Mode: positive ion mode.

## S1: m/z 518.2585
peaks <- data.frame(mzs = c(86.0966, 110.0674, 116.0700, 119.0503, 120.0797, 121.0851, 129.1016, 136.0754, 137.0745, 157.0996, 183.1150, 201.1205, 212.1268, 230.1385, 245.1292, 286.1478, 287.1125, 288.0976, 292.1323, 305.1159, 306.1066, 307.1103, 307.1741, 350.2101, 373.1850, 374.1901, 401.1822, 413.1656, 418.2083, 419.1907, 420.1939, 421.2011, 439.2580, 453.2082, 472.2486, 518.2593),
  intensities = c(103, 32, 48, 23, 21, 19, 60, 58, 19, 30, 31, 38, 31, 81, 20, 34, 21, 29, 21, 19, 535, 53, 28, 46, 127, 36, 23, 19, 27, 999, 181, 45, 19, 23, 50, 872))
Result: C23H37N5NaO7+; most likely C23H37N5O7 as [M+Na]+. No structure assigned. Confidence 0.96. Retention 2.7 min.
Annotated peaks: 518.2593 precursor | 350.2101 C21H29NNaO2+ | 136.0754 C8H10NO+ | 129.1016 C6H13N2O+ | 116.0700 C5H10NO2+ | 86.0966 C5H12N+

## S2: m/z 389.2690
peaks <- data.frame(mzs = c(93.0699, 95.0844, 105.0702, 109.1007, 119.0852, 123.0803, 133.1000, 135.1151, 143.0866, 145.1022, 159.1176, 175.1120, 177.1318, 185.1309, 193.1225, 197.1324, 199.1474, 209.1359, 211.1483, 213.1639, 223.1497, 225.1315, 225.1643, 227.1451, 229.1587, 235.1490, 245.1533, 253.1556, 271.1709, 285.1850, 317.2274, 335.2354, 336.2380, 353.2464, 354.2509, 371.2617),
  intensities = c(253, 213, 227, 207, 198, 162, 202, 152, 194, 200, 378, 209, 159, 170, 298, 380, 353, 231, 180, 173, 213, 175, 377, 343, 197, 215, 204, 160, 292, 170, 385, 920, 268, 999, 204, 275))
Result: Composition C24H37O4+; not identified further. Class: Steroids and steroid derivatives. Confidence 1.00. Retention 4.4 min.
Annotated peaks: 353.2464 C24H33O2+ (2 H2O lost) | 335.2354 C24H31O+ (3 H2O lost) | 317.2274 C24H29+ (H8O4 lost) | 285.1850 C19H25O2+ | 245.1533 C16H21O2+ | 229.1587 C16H21O+ | 225.1643 C17H21+ | 213.1639 C16H21+ | 211.1483 C16H19+ | 199.1474 C15H19+ | 197.1324 C15H17+ | 193.1225 C12H17O2+ | 175.1120 C12H15O+ | 159.1176 C12H15+ | 123.0803 C8H11O+ | 119.0852 C9H11+ | 109.1007 C8H13+ | 105.0702 C8H9+ | 93.0699 C7H9+

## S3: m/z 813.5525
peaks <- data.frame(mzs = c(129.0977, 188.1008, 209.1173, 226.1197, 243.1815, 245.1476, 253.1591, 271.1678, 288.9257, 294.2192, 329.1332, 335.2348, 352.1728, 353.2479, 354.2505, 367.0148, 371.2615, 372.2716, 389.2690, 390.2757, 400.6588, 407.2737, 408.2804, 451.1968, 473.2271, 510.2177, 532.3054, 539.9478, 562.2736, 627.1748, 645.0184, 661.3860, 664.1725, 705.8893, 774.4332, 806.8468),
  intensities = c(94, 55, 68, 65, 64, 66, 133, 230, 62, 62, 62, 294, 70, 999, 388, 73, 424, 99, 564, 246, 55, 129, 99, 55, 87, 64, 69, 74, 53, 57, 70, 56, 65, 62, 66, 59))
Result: Composition C48H77O10+; not identified further. Confidence 0.91. Retention 4.4 min.
Annotated peaks: 451.1968 C23H31O9+ | 407.2737 C31H35+ | 390.2757 C24H38O4+• | 389.2690 C24H37O4+ | 353.2479 C24H33O2+ | 335.2348 C24H31O+ | 329.1332 C26H17+ | 271.1678 C18H23O2+ | 253.1591 C18H21O+ | 209.1173 C12H17O3+

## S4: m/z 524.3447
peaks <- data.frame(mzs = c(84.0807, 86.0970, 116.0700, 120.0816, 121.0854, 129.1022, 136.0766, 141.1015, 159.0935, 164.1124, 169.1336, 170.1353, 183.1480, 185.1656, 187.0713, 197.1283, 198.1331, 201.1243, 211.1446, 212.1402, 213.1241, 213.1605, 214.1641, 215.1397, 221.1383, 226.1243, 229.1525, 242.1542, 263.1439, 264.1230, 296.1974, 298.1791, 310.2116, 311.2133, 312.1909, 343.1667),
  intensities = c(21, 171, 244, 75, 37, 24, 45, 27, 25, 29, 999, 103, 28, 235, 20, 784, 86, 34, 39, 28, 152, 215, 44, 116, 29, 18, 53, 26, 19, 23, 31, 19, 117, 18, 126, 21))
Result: C26H46N5O6+; most likely C26H45N5O6 as [M+H]+. No structure assigned. Class: Polypeptides. Confidence 0.97. Retention 2.6 min.
Ranked candidates for C26H45N5O6 [M+H]+: CC(C)CC(NC(=O)C(N)C(C)C)C(=O)N1CCCC1C(=O)NC(C(=O)N1CCCC1C(=O)O)C(C)C 0.45 | CCC(C)C(NC(=O)C(N)C(C)C)C(=O)N1CCCC1C(=O)NC(C(=O)N1CCCC1C(=O)O)C(C)C (in silico) 0.05 | none of these 0.50
Annotated peaks: 312.1909 C15H26N3O4+ | 310.2116 C16H28N3O3+ | 215.1397 C10H19N2O3+ | 213.1605 C11H21N2O2+ | 213.1241 C10H17N2O3+ | 197.1283 C10H17N2O2+ | 185.1656 C10H21N2O+ | 169.1336 C9H17N2O+ | 136.0766 C8H10NO+ | 120.0816 C8H10N+ | 116.0700 C5H10NO2+ | 86.0970 C5H12N+

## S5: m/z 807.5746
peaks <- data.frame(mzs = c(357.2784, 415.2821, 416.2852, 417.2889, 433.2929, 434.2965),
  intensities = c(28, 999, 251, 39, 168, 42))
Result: Composition C48H80NaO8+; not identified further. Class: Steroids and steroid derivatives. Confidence 1.00. Retention 5.9 min.

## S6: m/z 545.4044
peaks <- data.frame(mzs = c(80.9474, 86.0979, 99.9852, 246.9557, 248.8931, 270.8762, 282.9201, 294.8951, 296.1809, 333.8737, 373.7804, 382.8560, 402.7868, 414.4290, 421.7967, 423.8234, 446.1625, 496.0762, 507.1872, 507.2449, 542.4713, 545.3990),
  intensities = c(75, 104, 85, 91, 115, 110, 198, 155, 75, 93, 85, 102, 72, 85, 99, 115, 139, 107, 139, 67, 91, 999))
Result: No annotation. Retention 5.3 min.

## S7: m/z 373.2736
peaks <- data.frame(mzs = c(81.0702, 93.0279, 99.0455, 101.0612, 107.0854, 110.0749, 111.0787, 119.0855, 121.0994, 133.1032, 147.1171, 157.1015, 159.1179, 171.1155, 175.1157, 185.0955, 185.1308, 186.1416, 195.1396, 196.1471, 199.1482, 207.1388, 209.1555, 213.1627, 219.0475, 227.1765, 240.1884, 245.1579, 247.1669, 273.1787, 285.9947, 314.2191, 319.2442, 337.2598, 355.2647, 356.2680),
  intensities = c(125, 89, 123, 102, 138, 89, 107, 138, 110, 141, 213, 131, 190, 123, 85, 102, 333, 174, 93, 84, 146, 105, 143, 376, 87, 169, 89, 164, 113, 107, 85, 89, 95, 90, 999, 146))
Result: Composition C24H37O3+; not identified further. Class: Steroids and steroid derivatives. Confidence 1.00. Retention 5.6 min.
Annotated peaks: 355.2647 C24H35O2+ (H2O lost) | 213.1627 C16H21+ | 207.1388 C13H19O2+ | 199.1482 C15H19+ | 185.0955 C13H13O+ | 157.1015 C12H13+ | 147.1171 C11H15+ | 119.0855 C9H11+ | 107.0854 C8H11+ | 81.0702 C6H9+

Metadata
Source given for the study: multiple bacteria species
Instrument: maXis
Study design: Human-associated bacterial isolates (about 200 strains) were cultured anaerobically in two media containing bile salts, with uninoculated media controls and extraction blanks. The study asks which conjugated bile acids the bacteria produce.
This injection: time: 72 h anaerobic incubation; extract: methanol; material: bacterial culture; strain: Bacteroides sp. D2; medium: reinforced clostridial medium with bile salts; method: polar C18 reverse phase, positive ESI, maXis Q-ToF
Data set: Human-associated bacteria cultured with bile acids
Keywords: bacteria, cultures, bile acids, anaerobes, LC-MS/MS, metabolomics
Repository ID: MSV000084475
